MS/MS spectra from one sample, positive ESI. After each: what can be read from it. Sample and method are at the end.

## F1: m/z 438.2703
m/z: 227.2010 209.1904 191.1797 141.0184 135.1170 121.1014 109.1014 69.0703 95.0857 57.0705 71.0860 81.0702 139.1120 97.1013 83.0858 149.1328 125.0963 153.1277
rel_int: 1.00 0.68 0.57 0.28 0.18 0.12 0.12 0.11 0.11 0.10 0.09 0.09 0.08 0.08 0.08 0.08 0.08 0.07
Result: C20H40NO9+; most likely C20H36O9 as [M+NH4]+. No structure assigned. Class: Fatty Acyls. Confidence 0.99. tR 247 s.
Fragment ions: m/z 227.2010 C14H27O2+; m/z 209.1904 C14H25O+; m/z 191.1797 C14H23+; m/z 153.1277 C10H17O+; m/z 149.1328 C11H17+; m/z 141.0184 C6H5O4+; m/z 139.1120 C9H15O+; m/z 135.1170 C10H15+; m/z 125.0963 C8H13O+; m/z 121.1014 C9H13+; m/z 109.1014 C8H13+; m/z 97.1013 C7H13+; m/z 95.0857 C7H11+; m/z 83.0858 C6H11+; m/z 81.0702 C6H9+; m/z 71.0860 C5H11+; m/z 69.0703 C5H9+; m/z 57.0705 C4H9+

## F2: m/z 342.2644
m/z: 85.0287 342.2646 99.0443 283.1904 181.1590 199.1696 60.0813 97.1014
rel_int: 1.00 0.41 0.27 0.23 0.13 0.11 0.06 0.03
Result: Fragments are those of a acylcarnitine. Mass fits CAR 12:1, C19H35NO4, as [M+H]+. tR 268 s.
Fragment ions: m/z 342.2646 precursor; m/z 283.1904 C16H27O4+ (C3H9N lost); m/z 199.1696 C12H23O2+ (C7H13NO2 lost); m/z 181.1590 C12H21O+ (C7H15NO3 lost); m/z 99.0443 C5H7O2+; m/z 85.0287 C4H5O2+; m/z 60.0813 C3H10N+

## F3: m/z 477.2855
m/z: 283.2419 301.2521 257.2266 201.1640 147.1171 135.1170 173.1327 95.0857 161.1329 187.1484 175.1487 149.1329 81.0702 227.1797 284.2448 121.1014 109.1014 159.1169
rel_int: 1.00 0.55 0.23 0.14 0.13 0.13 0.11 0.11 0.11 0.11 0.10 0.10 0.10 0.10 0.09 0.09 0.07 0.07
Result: Tentative composition C27H41O7+. Class: Steroids and steroid derivatives. Confidence 0.72. tR 259 s.
Fragment ions: m/z 301.2521 C21H33O+ (C6H8O6 lost); m/z 283.2419 C21H31+ (C6H10O7 lost); m/z 257.2266 C19H29+; m/z 227.1797 C17H23+; m/z 201.1640 C15H21+; m/z 187.1484 C14H19+; m/z 175.1487 C13H19+; m/z 173.1327 C13H17+; m/z 161.1329 C12H17+; m/z 159.1169 C12H15+; m/z 149.1329 C11H17+; m/z 147.1171 C11H15+; m/z 135.1170 C10H15+; m/z 121.1014 C9H13+; m/z 109.1014 C8H13+; m/z 95.0857 C7H11+; m/z 81.0702 C6H9+

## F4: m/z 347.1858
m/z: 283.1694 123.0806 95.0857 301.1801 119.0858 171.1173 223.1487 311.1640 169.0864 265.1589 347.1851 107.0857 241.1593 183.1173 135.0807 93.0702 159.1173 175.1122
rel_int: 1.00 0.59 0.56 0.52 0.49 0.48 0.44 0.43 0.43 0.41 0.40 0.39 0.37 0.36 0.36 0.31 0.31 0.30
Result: The ion is C20H27O5+. Confidence 1.00. tR 248 s.
Fragment ions: m/z 347.1851 precursor; m/z 311.1640 C20H23O3+ (2 H2O lost); m/z 301.1801 C19H25O3+ (CH2O2 lost); m/z 283.1694 C19H23O2+ (CH2O2 + H2O lost); m/z 265.1589 C19H21O+ (CH6O4 lost); m/z 241.1593 C17H21O+ (C3H6O4 lost); m/z 223.1487 C17H19+ (C3H8O5 lost); m/z 183.1173 C14H15+ (C6H12O5 lost); m/z 175.1122 C12H15O+ (C8H12O4 lost); m/z 171.1173 C13H15+ (C7H12O5 lost); m/z 169.0864 C9H13O3+ (C11H14O2 lost); m/z 159.1173 C12H15+ (C8H12O5 lost); m/z 135.0807 C9H11O+; m/z 123.0806 C8H11O+; m/z 119.0858 C9H11+; m/z 107.0857 C8H11+; m/z 95.0857 C7H11+; m/z 93.0702 C7H9+

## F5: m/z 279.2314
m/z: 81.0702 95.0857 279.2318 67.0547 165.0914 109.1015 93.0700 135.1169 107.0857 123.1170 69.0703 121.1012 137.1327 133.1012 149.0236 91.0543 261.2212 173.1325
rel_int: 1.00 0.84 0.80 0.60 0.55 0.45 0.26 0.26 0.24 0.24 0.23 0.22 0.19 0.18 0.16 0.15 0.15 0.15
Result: The ion is C18H31O2+. Class: Fatty Acyls. Confidence 1.00. tR 256 s.
Fragment ions: m/z 279.2318 precursor; m/z 261.2212 C18H29O+ (H2O lost); m/z 165.0914 C10H13O2+ (C8H18 lost); m/z 137.1327 C10H17+ (C8H14O2 lost); m/z 135.1169 C10H15+ (C8H16O2 lost); m/z 133.1012 C10H13+ (C8H18O2 lost); m/z 123.1170 C9H15+ (C9H16O2 lost); m/z 121.1012 C9H13+ (C9H18O2 lost); m/z 109.1015 C8H13+ (C10H18O2 lost); m/z 107.0857 C8H11+ (C10H20O2 lost); m/z 95.0857 C7H11+ (C11H20O2 lost); m/z 93.0700 C7H9+ (C11H22O2 lost); m/z 91.0543 C7H7+ (C11H24O2 lost); m/z 81.0702 C6H9+ (C12H22O2 lost); m/z 69.0703 C5H9+; m/z 67.0547 C5H7+

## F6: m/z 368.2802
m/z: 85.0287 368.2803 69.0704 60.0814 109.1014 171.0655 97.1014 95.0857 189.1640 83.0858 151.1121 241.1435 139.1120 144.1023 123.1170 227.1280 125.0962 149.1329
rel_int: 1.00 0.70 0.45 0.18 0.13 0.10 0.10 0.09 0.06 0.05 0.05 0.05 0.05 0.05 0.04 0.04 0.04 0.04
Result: Lipid: CAR 14:2 (C21H37NO4, [M+H]+). tR 269 s.
Fragment ions: m/z 368.2803 precursor; m/z 241.1435 C13H21O4+ (C8H17N lost); m/z 227.1280 C12H19O4+ (C9H19N lost); m/z 189.1640 C14H21+ (C7H17NO4 lost); m/z 171.0655 C8H11O4+ (C13H27N lost); m/z 151.1121 C10H15O+; m/z 144.1023 C7H14NO2+; m/z 139.1120 C9H15O+; m/z 125.0962 C8H13O+; m/z 123.1170 C9H15+; m/z 109.1014 C8H13+; m/z 97.1014 C7H13+; m/z 95.0857 C7H11+; m/z 85.0287 C4H5O2+; m/z 83.0858 C6H11+; m/z 69.0704 C5H9+; m/z 60.0814 C3H10N+

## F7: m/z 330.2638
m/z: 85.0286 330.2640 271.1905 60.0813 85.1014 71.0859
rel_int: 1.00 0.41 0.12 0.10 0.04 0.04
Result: CAR 11:0, C18H35NO4, [M+H]+; acylcarnitine by its class-specific fragments. tR 252 s.
Fragment ions: m/z 330.2640 precursor; m/z 271.1905 C15H27O4+ (C3H9N lost); m/z 85.1014 C6H13+; m/z 85.0286 C4H5O2+; m/z 60.0813 C3H10N+

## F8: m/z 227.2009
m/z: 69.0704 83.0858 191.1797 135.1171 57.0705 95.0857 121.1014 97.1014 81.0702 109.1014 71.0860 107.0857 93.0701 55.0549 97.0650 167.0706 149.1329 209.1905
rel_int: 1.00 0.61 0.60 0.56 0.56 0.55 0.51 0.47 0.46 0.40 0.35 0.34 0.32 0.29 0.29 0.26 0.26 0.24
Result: The ion is C14H27O2+. May be an in-source fragment. Confidence 1.00. tR 247 s.
Fragment ions: m/z 209.1905 C14H25O+ (H2O lost); m/z 191.1797 C14H23+ (2 H2O lost); m/z 149.1329 C11H17+ (C3H10O2 lost); m/z 121.1014 C9H13+ (C5H14O2 lost); m/z 109.1014 C8H13+ (C6H14O2 lost); m/z 107.0857 C8H11+ (C6H16O2 lost); m/z 97.1014 C7H13+ (C7H14O2 lost); m/z 97.0650 C6H9O+ (C8H18O lost); m/z 95.0857 C7H11+ (C7H16O2 lost); m/z 93.0701 C7H9+ (C7H18O2 lost); m/z 83.0858 C6H11+ (C8H16O2 lost); m/z 81.0702 C6H9+ (C8H18O2 lost); m/z 71.0860 C5H11+ (C9H16O2 lost); m/z 69.0704 C5H9+ (C9H18O2 lost); m/z 57.0705 C4H9+ (C10H18O2 lost); m/z 55.0549 C4H7+ (C10H20O2 lost)

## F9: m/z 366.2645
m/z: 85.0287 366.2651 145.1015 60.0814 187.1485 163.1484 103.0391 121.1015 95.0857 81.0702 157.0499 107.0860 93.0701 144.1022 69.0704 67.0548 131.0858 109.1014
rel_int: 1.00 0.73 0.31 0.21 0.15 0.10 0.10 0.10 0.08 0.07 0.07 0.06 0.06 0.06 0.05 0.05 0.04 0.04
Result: acylcarnitine; CAR 14:3; C21H35NO4; [M+H]+. tR 263 s.
Fragment ions: m/z 366.2651 precursor; m/z 187.1485 C14H19+ (C7H17NO4 lost); m/z 163.1484 C12H19+; m/z 157.0499 C7H9O4+; m/z 145.1015 C11H13+; m/z 144.1022 C7H14NO2+; m/z 121.1015 C9H13+; m/z 107.0860 C8H11+; m/z 103.0391 C4H7O3+; m/z 95.0857 C7H11+; m/z 93.0701 C7H9+; m/z 85.0287 C4H5O2+; m/z 81.0702 C6H9+; m/z 69.0704 C5H9+; m/z 67.0548 C5H7+; m/z 60.0814 C3H10N+

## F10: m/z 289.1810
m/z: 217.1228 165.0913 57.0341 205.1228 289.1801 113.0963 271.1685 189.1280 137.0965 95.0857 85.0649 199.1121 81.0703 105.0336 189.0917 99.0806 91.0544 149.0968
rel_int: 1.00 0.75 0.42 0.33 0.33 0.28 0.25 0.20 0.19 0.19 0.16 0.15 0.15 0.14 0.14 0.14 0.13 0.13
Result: The ion is C18H25O3+. Confidence 0.99. tR 272 s.
Fragment ions: m/z 289.1801 precursor; m/z 271.1685 C18H23O2+ (H2O lost); m/z 217.1228 C14H17O2+ (C4H8O lost); m/z 205.1228 C13H17O2+ (C5H8O lost); m/z 199.1121 C14H15O+ (C4H10O2 lost); m/z 189.1280 C13H17O+ (C5H8O2 lost); m/z 189.0917 C12H13O2+ (C6H12O lost); m/z 165.0913 C10H13O2+ (C8H12O lost); m/z 149.0968 C10H13O+ (C8H12O2 lost); m/z 137.0965 C9H13O+ (C9H12O2 lost); m/z 113.0963 C7H13O+ (C11H12O2 lost); m/z 105.0336 C7H5O+ (C11H20O2 lost); m/z 99.0806 C6H11O+ (C12H14O2 lost); m/z 95.0857 C7H11+ (C11H14O3 lost); m/z 91.0544 C7H7+ (C11H18O3 lost); m/z 85.0649 C5H9O+; m/z 81.0703 C6H9+; m/z 57.0341 C3H5O+

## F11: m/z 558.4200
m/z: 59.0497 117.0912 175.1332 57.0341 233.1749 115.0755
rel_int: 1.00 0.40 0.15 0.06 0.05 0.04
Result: [M+NH4]+ of C27H56O10: PPG (9), CC(O)COC(C)COC(C)COC(C)COC(C)COC(C)COC(C)COC(C)COC(C)CO. Class: Organooxygen compounds. Confidence 0.97. tR 250 s.
Chance of each structure for C27H56O10 [M+NH4]+: PPG (9), CC(O)COC(C)COC(C)COC(C)COC(C)COC(C)COC(C)COC(C)COC(C)CO (0.97); not listed (0.03)
Fragment ions: m/z 233.1749 C12H25O4+; m/z 175.1332 C9H19O3+; m/z 117.0912 C6H13O2+; m/z 115.0755 C6H11O2+; m/z 59.0497 C3H7O+; m/z 57.0341 C3H5O+

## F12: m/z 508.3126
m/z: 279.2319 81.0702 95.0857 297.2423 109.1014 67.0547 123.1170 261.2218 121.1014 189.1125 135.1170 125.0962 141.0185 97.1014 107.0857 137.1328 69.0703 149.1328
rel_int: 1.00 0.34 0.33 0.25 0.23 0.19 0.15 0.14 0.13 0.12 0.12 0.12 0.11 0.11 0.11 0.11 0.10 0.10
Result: C24H46NO10+; most likely C24H42O10 as [M+NH4]+. No structure assigned. Class: Fatty Acyls. Confidence 0.97. tR 249 s.
Chance of each structure for C24H42O10 [M+NH4]+: 12-Hydroxy-13-O-glucuronoside-octadec-9Z-enoate, CCCCCC(O)C(CC=CCCCCCCCC(=O)O)OC1OC(C(=O)O)C(O)C(O)C1O (0.11); 12-O-Glucuronoside-13-hydroxyoctadec-9Z-enoate, CCCCCC(OC1OC(C(=O)O)C(O)C(O)C1O)C(O)CC=CCCCCCCCC(=O)O (0.11); 9-Hydroxy-10-O-glucuronoside-12Z-octadecenoate, CCCCCC=CCC(OC1OC(C(=O)O)C(O)C(O)C1O)C(O)CCCCCCCC(=O)O (0.06); 10-Hydroxy-octadec-12Z-enoate-9-glucuronide, CCCCCC=CCC(O)C(CCCCCCCC(=O)O)OC1OC(C(=O)O)C(O)C(O)C1O (0.04); not listed (0.68)
Fragment ions: m/z 297.2423 C18H33O3+; m/z 279.2319 C18H31O2+; m/z 261.2218 C18H29O+; m/z 189.1125 C9H17O4+; m/z 149.1328 C11H17+; m/z 141.0185 C6H5O4+; m/z 137.1328 C10H17+; m/z 135.1170 C10H15+; m/z 125.0962 C8H13O+; m/z 123.1170 C9H15+; m/z 121.1014 C9H13+; m/z 109.1014 C8H13+; m/z 107.0857 C8H11+; m/z 97.1014 C7H13+; m/z 95.0857 C7H11+; m/z 81.0702 C6H9+; m/z 69.0703 C5H9+; m/z 67.0547 C5H7+

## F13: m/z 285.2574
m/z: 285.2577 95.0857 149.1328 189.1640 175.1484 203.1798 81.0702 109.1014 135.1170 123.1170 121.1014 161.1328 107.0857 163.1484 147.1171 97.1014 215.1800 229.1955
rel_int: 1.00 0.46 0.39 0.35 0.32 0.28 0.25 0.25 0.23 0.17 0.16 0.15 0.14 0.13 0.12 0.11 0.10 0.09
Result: The ion is C21H33+. Class: Steroids and steroid derivatives. Confidence 1.00. tR 248 s.
Chance of each structure: pregnanediol, CC(O)C1CCC2C3CCC4CC(O)CCC4(C)C3CCC12C as [M+H-2H2O]+ (0.46); 5alpha-pregnene-3beta-ol, C=CC1CCC2C3CCC4CC(O)CCC4(C)C3CCC12C as [M+H-H2O]+ (0.04); not listed (0.50)
Fragment ions: m/z 285.2577 precursor; m/z 229.1955 C17H25+ (C4H8 lost); m/z 215.1800 C16H23+ (C5H10 lost); m/z 203.1798 C15H23+ (C6H10 lost); m/z 189.1640 C14H21+ (C7H12 lost); m/z 175.1484 C13H19+ (C8H14 lost); m/z 163.1484 C12H19+ (C9H14 lost); m/z 161.1328 C12H17+ (C9H16 lost); m/z 149.1328 C11H17+ (C10H16 lost); m/z 147.1171 C11H15+ (C10H18 lost); m/z 135.1170 C10H15+ (C11H18 lost); m/z 123.1170 C9H15+ (C12H18 lost); m/z 121.1014 C9H13+ (C12H20 lost); m/z 109.1014 C8H13+ (C13H20 lost); m/z 107.0857 C8H11+ (C13H22 lost); m/z 97.1014 C7H13+ (C14H20 lost); m/z 95.0857 C7H11+ (C14H22 lost); m/z 81.0702 C6H9+

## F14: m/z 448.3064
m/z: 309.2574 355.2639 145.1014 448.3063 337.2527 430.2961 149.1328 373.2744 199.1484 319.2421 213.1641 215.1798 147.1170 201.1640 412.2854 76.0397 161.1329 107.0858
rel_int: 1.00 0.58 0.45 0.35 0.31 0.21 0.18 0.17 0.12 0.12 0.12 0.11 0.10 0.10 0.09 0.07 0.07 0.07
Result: The ion is C26H42NO5+. Class: Steroids and steroid derivatives. Confidence 1.00. tR 250 s.
Fragment ions: m/z 448.3063 precursor; m/z 430.2961 C26H40NO4+ (H2O lost); m/z 412.2854 C26H38NO3+ (2 H2O lost); m/z 373.2744 C24H37O3+ (C2H5NO2 lost); m/z 355.2639 C24H35O2+ (C2H7NO3 lost); m/z 337.2527 C24H33O+ (C2H9NO4 lost); m/z 319.2421 C24H31+ (C2H11NO5 lost); m/z 309.2574 C23H33+ (C3H9NO5 lost); m/z 215.1798 C16H23+; m/z 213.1641 C16H21+; m/z 201.1640 C15H21+; m/z 199.1484 C15H19+; m/z 161.1329 C12H17+; m/z 149.1328 C11H17+; m/z 147.1170 C11H15+; m/z 145.1014 C11H13+; m/z 107.0858 C8H11+; m/z 76.0397 C2H6NO2+

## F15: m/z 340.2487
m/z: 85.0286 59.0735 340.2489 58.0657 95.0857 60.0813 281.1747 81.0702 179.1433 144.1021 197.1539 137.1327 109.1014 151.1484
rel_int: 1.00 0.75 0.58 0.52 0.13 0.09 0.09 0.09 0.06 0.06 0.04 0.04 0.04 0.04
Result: Level 3: CAR 12:2 | C19H33NO4 | [M+H]+. tR 247 s.
Fragment ions: m/z 340.2489 precursor; m/z 281.1747 C16H25O4+ (C3H9N lost); m/z 197.1539 C12H21O2+ (C7H13NO2 lost); m/z 179.1433 C12H19O+ (C7H15NO3 lost); m/z 151.1484 C11H19+ (C8H15NO4 lost); m/z 144.1021 C7H14NO2+ (C12H20O2 lost); m/z 137.1327 C10H17+; m/z 109.1014 C8H13+; m/z 95.0857 C7H11+; m/z 85.0286 C4H5O2+; m/z 81.0702 C6H9+; m/z 60.0813 C3H10N+; m/z 58.0657 C3H8N+

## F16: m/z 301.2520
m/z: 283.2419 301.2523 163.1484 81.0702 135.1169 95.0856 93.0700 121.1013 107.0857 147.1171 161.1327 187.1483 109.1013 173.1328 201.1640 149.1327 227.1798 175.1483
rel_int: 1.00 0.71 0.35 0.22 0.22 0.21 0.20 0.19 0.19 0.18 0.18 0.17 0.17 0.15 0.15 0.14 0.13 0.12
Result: The ion is C21H33O+. Class: Steroids and steroid derivatives. Confidence 1.00. tR 257 s.
Fragment ions: m/z 301.2523 precursor; m/z 283.2419 C21H31+ (H2O lost); m/z 227.1798 C17H23+ (C4H10O lost); m/z 201.1640 C15H21+ (C6H12O lost); m/z 187.1483 C14H19+ (C7H14O lost); m/z 175.1483 C13H19+ (C8H14O lost); m/z 173.1328 C13H17+ (C8H16O lost); m/z 163.1484 C12H19+ (C9H14O lost); m/z 161.1327 C12H17+ (C9H16O lost); m/z 149.1327 C11H17+ (C10H16O lost); m/z 147.1171 C11H15+ (C10H18O lost); m/z 135.1169 C10H15+ (C11H18O lost); m/z 121.1013 C9H13+ (C12H20O lost); m/z 109.1013 C8H13+ (C13H20O lost); m/z 107.0857 C8H11+ (C13H22O lost); m/z 95.0856 C7H11+; m/z 93.0700 C7H9+; m/z 81.0702 C6H9+

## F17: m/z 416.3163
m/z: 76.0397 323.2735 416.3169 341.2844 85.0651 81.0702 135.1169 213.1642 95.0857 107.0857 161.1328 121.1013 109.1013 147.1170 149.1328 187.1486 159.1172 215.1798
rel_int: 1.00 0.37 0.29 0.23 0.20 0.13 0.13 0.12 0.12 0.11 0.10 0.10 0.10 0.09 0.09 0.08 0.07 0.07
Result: The ion is C26H42NO3+. Class: Steroids and steroid derivatives. Confidence 1.00. tR 256 s.
Fragment ions: m/z 416.3169 precursor; m/z 341.2844 C24H37O+ (C2H5NO2 lost); m/z 323.2735 C24H35+ (C2H7NO3 lost); m/z 215.1798 C16H23+; m/z 213.1642 C16H21+; m/z 187.1486 C14H19+; m/z 161.1328 C12H17+; m/z 159.1172 C12H15+; m/z 149.1328 C11H17+; m/z 147.1170 C11H15+; m/z 135.1169 C10H15+; m/z 121.1013 C9H13+; m/z 109.1013 C8H13+; m/z 107.0857 C8H11+; m/z 95.0857 C7H11+; m/z 85.0651 C5H9O+; m/z 81.0702 C6H9+; m/z 76.0397 C2H6NO2+

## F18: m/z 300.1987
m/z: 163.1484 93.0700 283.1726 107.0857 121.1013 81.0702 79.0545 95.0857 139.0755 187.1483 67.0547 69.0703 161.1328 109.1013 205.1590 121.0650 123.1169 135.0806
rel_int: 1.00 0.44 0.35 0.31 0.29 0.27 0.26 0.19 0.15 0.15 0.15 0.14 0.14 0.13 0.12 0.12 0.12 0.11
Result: The ion is C16H30NO2S+. Confidence 0.93. tR 255 s.
Fragment ions: m/z 283.1726 C16H27O2S+ (NH3 lost); m/z 205.1590 C14H21O+ (C2H9NOS lost); m/z 187.1483 C14H19+ (C2H11NO2S lost); m/z 163.1484 C12H19+ (C4H11NO2S lost); m/z 161.1328 C12H17+ (C4H13NO2S lost); m/z 139.0755 C8H11O2+ (C8H19NS lost); m/z 135.0806 C9H11O+ (C7H19NOS lost); m/z 123.1169 C9H15+ (C7H15NO2S lost); m/z 121.1013 C9H13+ (C7H17NO2S lost); m/z 121.0650 C8H9O+ (C8H21NOS lost); m/z 109.1013 C8H13+ (C8H17NO2S lost); m/z 107.0857 C8H11+ (C8H19NO2S lost); m/z 95.0857 C7H11+; m/z 93.0700 C7H9+; m/z 81.0702 C6H9+; m/z 79.0545 C6H7+; m/z 69.0703 C5H9+; m/z 67.0547 C5H7+

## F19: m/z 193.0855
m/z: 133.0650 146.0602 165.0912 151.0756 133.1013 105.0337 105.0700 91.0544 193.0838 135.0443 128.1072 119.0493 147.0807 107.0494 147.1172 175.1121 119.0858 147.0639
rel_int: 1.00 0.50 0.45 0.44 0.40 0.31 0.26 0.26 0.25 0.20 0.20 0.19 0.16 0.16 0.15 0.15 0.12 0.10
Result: The ion is C11H13O3+. Confidence 1.00. tR 258 s.
Fragment ions: m/z 165.0912 C10H13O2+ (CO lost); m/z 151.0756 C9H11O2+ (C2H2O lost); m/z 147.0807 C10H11O+ (CH2O2 lost); m/z 135.0443 C8H7O2+ (C3H6O lost); m/z 133.0650 C9H9O+ (C2H4O2 lost); m/z 119.0858 C9H11+ (C2H2O3 lost); m/z 119.0493 C8H7O+ (C3H6O2 lost); m/z 107.0494 C7H7O+ (C4H6O2 lost); m/z 105.0700 C8H9+ (C3H4O3 lost); m/z 105.0337 C7H5O+ (C4H8O2 lost); m/z 91.0544 C7H7+ (C4H6O3 lost)

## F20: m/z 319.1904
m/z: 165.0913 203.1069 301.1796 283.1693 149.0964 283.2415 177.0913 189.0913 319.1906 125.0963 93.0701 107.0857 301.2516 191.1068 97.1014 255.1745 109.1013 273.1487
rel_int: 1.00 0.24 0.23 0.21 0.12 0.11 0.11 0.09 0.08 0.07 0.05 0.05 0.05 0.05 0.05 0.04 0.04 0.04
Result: The ion is C19H27O4+. Confidence 1.00. tR 258 s.
Fragment ions: m/z 319.1906 precursor; m/z 301.1796 C19H25O3+ (H2O lost); m/z 283.1693 C19H23O2+ (2 H2O lost); m/z 273.1487 C17H21O3+ (C2H6O lost); m/z 255.1745 C18H23O+ (CH2O2 + H2O lost); m/z 203.1069 C13H15O2+ (C6H12O2 lost); m/z 191.1068 C12H15O2+ (C7H12O2 lost); m/z 189.0913 C12H13O2+ (C7H14O2 lost); m/z 177.0913 C11H13O2+ (C8H14O2 lost); m/z 165.0913 C10H13O2+ (C9H14O2 lost); m/z 149.0964 C10H13O+ (C9H14O3 lost); m/z 125.0963 C8H13O+ (C11H14O3 lost); m/z 109.1013 C8H13+; m/z 107.0857 C8H11+; m/z 97.1014 C7H13+; m/z 93.0701 C7H9+

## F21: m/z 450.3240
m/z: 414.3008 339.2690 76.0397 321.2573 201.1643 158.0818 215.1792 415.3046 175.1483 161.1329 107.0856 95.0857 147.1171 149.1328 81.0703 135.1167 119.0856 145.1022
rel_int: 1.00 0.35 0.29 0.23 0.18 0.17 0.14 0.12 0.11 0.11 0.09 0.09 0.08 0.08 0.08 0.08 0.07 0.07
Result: [M+H]+, C26H43NO5, CC(CCC(=O)NCC(=O)O)C1CCC2C3C(O)CC4CC(O)CCC4(C)C3CCC12C, Glycoursodeoxycholic acid [level 2] Could also be glycodeoxycholic acid (CC(CCC(=O)NCC(=O)O)C1CCC2C3CCC4CC(O)CCC4(C)C3CC(O)C12C). Compound class: Lipids and lipid-like molecules > Steroids and steroid derivatives. tR 263 s.
Fragment ions: m/z 414.3008 C26H40NO3+ (2 H2O lost); m/z 339.2690 C24H35O+ (C2H9NO4 lost); m/z 321.2573 C24H33+ (C2H11NO5 lost); m/z 215.1792 C16H23+; m/z 201.1643 C15H21+; m/z 175.1483 C13H19+; m/z 161.1329 C12H17+; m/z 158.0818 C7H12NO3+; m/z 149.1328 C11H17+; m/z 147.1171 C11H15+; m/z 145.1022 C11H13+; m/z 135.1167 C10H15+; m/z 119.0856 C9H11+; m/z 107.0856 C8H11+; m/z 95.0857 C7H11+; m/z 81.0703 C6H9+; m/z 76.0397 C2H6NO2+

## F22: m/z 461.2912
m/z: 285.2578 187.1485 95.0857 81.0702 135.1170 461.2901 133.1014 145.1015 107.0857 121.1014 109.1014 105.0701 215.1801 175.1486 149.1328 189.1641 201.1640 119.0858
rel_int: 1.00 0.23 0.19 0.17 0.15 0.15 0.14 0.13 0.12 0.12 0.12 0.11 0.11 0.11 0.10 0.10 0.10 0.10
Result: The ion is C27H41O6+. Class: Steroids and steroid derivatives. Confidence 1.00. tR 248 s.
Chance of each structure for C27H44O8 [M+H-2H2O]+: Pregnanediol glucuronide, CC(O)C1CCC2C3CCC4CC(OC5OC(C(=O)O)C(O)C(O)C5O)CCC4(C)C3CCC12C (0.27); not listed (0.73)
Fragment ions: m/z 461.2901 precursor; m/z 285.2578 C21H33+ (C6H8O6 lost); m/z 215.1801 C16H23+; m/z 201.1640 C15H21+; m/z 189.1641 C14H21+; m/z 187.1485 C14H19+; m/z 175.1486 C13H19+; m/z 149.1328 C11H17+; m/z 145.1015 C11H13+; m/z 135.1170 C10H15+; m/z 133.1014 C10H13+; m/z 121.1014 C9H13+; m/z 119.0858 C9H11+; m/z 109.1014 C8H13+; m/z 107.0857 C8H11+; m/z 105.0701 C8H9+; m/z 95.0857 C7H11+; m/z 81.0702 C6H9+

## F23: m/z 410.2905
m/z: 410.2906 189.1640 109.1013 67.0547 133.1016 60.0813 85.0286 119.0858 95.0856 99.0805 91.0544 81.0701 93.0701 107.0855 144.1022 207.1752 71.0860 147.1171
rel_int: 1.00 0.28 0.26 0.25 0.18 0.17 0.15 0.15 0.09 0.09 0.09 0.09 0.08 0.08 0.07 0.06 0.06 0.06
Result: acylcarnitine; CAR 16:3;O; C23H39NO5; [M+H]+. tR 277 s.
Fragment ions: m/z 410.2906 precursor; m/z 207.1752 C14H23O+; m/z 189.1640 C14H21+; m/z 147.1171 C11H15+; m/z 144.1022 C7H14NO2+; m/z 133.1016 C10H13+; m/z 119.0858 C9H11+; m/z 109.1013 C8H13+; m/z 107.0855 C8H11+; m/z 99.0805 C6H11O+; m/z 95.0856 C7H11+; m/z 93.0701 C7H9+; m/z 91.0544 C7H7+; m/z 85.0286 C4H5O2+; m/z 81.0701 C6H9+; m/z 71.0860 C5H11+; m/z 67.0547 C5H7+; m/z 60.0813 C3H10N+

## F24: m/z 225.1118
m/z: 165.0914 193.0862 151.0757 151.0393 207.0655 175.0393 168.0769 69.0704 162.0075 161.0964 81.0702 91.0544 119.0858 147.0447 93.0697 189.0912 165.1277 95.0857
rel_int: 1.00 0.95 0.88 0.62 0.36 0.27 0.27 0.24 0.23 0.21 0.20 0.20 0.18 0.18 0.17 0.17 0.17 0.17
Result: C12H17O4+; most likely C12H16O4 as [M+H]+. No structure assigned. Confidence 1.00. tR 260 s.
Chance of each structure for C12H16O4 [M+H]+: Olivetolcarboxylic acid, CCCCCc1cc(O)cc(O)c1C(=O)O (0.14); not listed (0.86)
Fragment ions: m/z 193.0862 C11H13O3+ (CH4O lost); m/z 189.0912 C12H13O2+ (2 H2O lost); m/z 165.0914 C10H13O2+ (C2H4O2 lost); m/z 161.0964 C11H13O+ (CH2O2 + H2O lost); m/z 151.0757 C9H11O2+ (C3H6O2 lost); m/z 151.0393 C8H7O3+ (C4H10O lost); m/z 147.0447 C9H7O2+ (C3H10O2 lost); m/z 119.0858 C9H11+ (C3H6O4 lost); m/z 95.0857 C7H11+ (C5H6O4 lost); m/z 93.0697 C7H9+ (C5H8O4 lost); m/z 91.0544 C7H7+ (C5H10O4 lost); m/z 81.0702 C6H9+ (C6H8O4 lost); m/z 69.0704 C5H9+ (C7H8O4 lost)

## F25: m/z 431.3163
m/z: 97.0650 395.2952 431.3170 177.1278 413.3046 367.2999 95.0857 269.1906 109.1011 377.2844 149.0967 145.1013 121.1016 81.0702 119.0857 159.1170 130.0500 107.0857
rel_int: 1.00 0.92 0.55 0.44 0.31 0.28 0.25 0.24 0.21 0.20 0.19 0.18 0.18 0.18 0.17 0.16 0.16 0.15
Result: [M+H]+ of C27H42O4: CC(CCCC(C)C1CCC2C3C(O)CC4=CC(=O)CCC4(C)C3CCC12C)C(=O)O. Class: Steroids and steroid derivatives. Confidence 0.95. tR 278 s.
Chance of each structure for C27H42O4 [M+H]+: CC(CCCC(C)C1CCC2C3C(O)CC4=CC(=O)CCC4(C)C3CCC12C)C(=O)O (0.95); not listed (0.05)
Fragment ions: m/z 431.3170 precursor; m/z 413.3046 C27H41O3+ (H2O lost); m/z 395.2952 C27H39O2+ (2 H2O lost); m/z 377.2844 C27H37O+ (3 H2O lost); m/z 367.2999 C26H39O+ (CH2O2 + H2O lost); m/z 269.1906 C19H25O+ (C8H18O3 lost); m/z 177.1278 C12H17O+; m/z 159.1170 C12H15+; m/z 149.0967 C10H13O+; m/z 145.1013 C11H13+; m/z 121.1016 C9H13+; m/z 119.0857 C9H11+; m/z 109.1011 C8H13+; m/z 107.0857 C8H11+; m/z 97.0650 C6H9O+; m/z 95.0857 C7H11+; m/z 81.0702 C6H9+

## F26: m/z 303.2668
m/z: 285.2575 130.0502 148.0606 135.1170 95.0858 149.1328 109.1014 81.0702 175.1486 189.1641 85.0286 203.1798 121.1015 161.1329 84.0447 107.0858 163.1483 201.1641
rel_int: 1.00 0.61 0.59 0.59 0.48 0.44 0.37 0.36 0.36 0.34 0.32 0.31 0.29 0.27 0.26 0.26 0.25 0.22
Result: The ion is C21H35O+. Confidence 1.00. tR 251 s.
Chance of each structure: pregnanediol, CC(O)C1CCC2C3CCC4CC(O)CCC4(C)C3CCC12C as [M+H-H2O]+ (0.11); 5alpha-Pregnan-20-one, CC(=O)C1CCC2C3CCC4CCCCC4(C)C3CCC12C as [M+H]+ (0.08); CC12CCCCC1=CCC1C2CCC2(C)C(CCO)CCC12 as [M+H]+ (0.06); 3beta-Hydroxypregn-5-ene, CCC1CCC2C3CC=C4CC(O)CCC4(C)C3CCC12C as [M+H]+ (0.04); not listed (0.71)
Fragment ions: m/z 285.2575 C21H33+ (H2O lost); m/z 203.1798 C15H23+ (C6H12O lost); m/z 201.1641 C15H21+ (C6H14O lost); m/z 189.1641 C14H21+ (C7H14O lost); m/z 175.1486 C13H19+ (C8H16O lost); m/z 163.1483 C12H19+ (C9H16O lost); m/z 161.1329 C12H17+ (C9H18O lost); m/z 149.1328 C11H17+ (C10H18O lost); m/z 135.1170 C10H15+ (C11H20O lost); m/z 121.1015 C9H13+ (C12H22O lost); m/z 109.1014 C8H13+ (C13H22O lost); m/z 107.0858 C8H11+ (C13H24O lost); m/z 95.0858 C7H11+; m/z 81.0702 C6H9+

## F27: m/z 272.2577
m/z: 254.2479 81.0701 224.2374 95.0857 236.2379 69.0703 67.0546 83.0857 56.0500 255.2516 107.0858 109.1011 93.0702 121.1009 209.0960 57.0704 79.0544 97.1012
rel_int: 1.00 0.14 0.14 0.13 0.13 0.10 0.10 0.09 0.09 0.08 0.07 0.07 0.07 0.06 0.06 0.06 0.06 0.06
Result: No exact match. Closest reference: SPB 17:1;O2 ([M+H]+ 286.2741), shifted by -14.0157 (-CH2). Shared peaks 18, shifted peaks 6. Formula C16H33NO2, [M+H]+. The formula is firmer than the structure. tR 278 s.
Fragment ions: m/z 254.2479 C16H32NO+ (H2O lost); m/z 236.2379 C16H30N+ (2 H2O lost); m/z 224.2374 C15H30N+ (CH4O2 lost); m/z 121.1009 C9H13+ (C7H21NO2 lost); m/z 109.1011 C8H13+ (C8H21NO2 lost); m/z 107.0858 C8H11+ (C8H23NO2 lost); m/z 97.1012 C7H13+ (C9H21NO2 lost); m/z 95.0857 C7H11+ (C9H23NO2 lost); m/z 93.0702 C7H9+ (C9H25NO2 lost); m/z 83.0857 C6H11+ (C10H23NO2 lost); m/z 81.0701 C6H9+ (C10H25NO2 lost); m/z 79.0544 C6H7+ (C10H27NO2 lost); m/z 69.0703 C5H9+; m/z 67.0546 C5H7+; m/z 57.0704 C4H9+; m/z 56.0500 C3H6N+

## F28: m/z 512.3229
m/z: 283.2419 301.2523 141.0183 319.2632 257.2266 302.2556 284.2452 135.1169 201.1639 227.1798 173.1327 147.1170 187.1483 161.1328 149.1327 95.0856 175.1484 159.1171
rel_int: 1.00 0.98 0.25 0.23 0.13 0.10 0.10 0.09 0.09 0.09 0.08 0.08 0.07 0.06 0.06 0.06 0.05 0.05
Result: C27H46NO8+; most likely C27H42O8 as [M+NH4]+. No structure assigned. Class: Steroids and steroid derivatives. Confidence 0.97. tR 258 s.
Chance of each structure for C27H42O8 [M+NH4]+: CC(=O)C1CCC2C3CCC4CC(OC5OC(C(=O)O)C(O)C(O)C5O)CCC4(C)C3CCC12C (in silico) (0.19); not listed (0.81)
Fragment ions: m/z 319.2632 C21H35O2+ (C6H11NO6 lost); m/z 301.2523 C21H33O+; m/z 283.2419 C21H31+; m/z 257.2266 C19H29+; m/z 227.1798 C17H23+; m/z 201.1639 C15H21+; m/z 187.1483 C14H19+; m/z 175.1484 C13H19+; m/z 173.1327 C13H17+; m/z 161.1328 C12H17+; m/z 159.1171 C12H15+; m/z 149.1327 C11H17+; m/z 147.1170 C11H15+; m/z 141.0183 C6H5O4+; m/z 135.1169 C10H15+; m/z 95.0856 C7H11+

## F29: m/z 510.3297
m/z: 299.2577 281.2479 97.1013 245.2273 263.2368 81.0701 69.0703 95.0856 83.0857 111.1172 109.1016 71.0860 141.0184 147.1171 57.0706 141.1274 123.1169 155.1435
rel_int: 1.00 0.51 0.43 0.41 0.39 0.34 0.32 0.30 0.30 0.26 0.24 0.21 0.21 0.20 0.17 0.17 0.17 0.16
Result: C24H48NO10+; most likely C24H44O10 as [M+NH4]+. No structure assigned. Confidence 0.93. tR 266 s.
Fragment ions: m/z 299.2577 C18H35O3+; m/z 281.2479 C18H33O2+; m/z 263.2368 C18H31O+; m/z 245.2273 C18H29+; m/z 155.1435 C10H19O+; m/z 147.1171 C11H15+; m/z 141.1274 C9H17O+; m/z 141.0184 C6H5O4+; m/z 123.1169 C9H15+; m/z 111.1172 C8H15+; m/z 109.1016 C8H13+; m/z 97.1013 C7H13+; m/z 95.0856 C7H11+; m/z 83.0857 C6H11+; m/z 81.0701 C6H9+; m/z 71.0860 C5H11+; m/z 69.0703 C5H9+; m/z 57.0706 C4H9+

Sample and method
Source: Homo sapiens
Instrument: Q Exactive
Preparation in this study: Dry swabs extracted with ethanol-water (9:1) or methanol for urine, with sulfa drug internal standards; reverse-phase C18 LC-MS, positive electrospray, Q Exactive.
Run details: extract: methanol; method: C18 positive ESI, Q Exactive; clinical group: healthy; material: urine
Project: Amerindians UrbanizationGradient
Tags: feces, urine, skin, urban
MassIVE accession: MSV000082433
